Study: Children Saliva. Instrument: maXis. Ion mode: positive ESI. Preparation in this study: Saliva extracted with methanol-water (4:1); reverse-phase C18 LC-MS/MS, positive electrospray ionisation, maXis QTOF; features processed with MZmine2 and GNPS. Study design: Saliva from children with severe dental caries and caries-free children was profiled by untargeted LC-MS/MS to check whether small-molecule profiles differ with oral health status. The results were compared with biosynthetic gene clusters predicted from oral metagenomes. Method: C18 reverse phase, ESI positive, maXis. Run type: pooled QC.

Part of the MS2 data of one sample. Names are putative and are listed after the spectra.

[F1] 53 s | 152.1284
89.062: 15%
95.048: 15%
106.998: 21%
111.968: 15%
117.092: 50% (C6H13O2+ loss of H2O + NH3)
125.059: 18%
131.061: 18%
134.011: 13%
134.916: 10%
135.102: 100% (C6H15O3+ loss of NH3)
135.131: 16%
[F2] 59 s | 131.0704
100.013: 12%
111.020: 13%
113.059: 62% (C6H9O2+ loss of H2O)
113.965: 22%
131.070: 100% (C6H11O3+ precursor)
[F3] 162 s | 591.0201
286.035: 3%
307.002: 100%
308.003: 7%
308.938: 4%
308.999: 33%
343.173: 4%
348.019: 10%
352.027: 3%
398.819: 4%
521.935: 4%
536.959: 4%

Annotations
F1 (152.1284): Composition C6H18NO3+; not identified further. (p = 0.96).
Structure candidates for C6H14O3 [M+NH4]+, most likely first: 2-(2-Ethoxyethoxy)ethanol, CCOCCOCCO, p=0.13 | not listed, p=0.87
F2 (131.0704): Likely formula C6H10O3 ([M+H]+, ion C6H11O3+).
Structure candidates for C6H10O3 [M+H]+, most likely first: Mevalolactone, CC1(O)CCOC(=O)C1, p=0.26 | 2-hydroxy-2,4-dimethyloxolan-3-one, CC1COC(C)(O)C1=O, p=0.03 | not listed, p=0.71
F3 (591.0201): Composition C20H18Cl2N8NaO4S2+; not identified further.
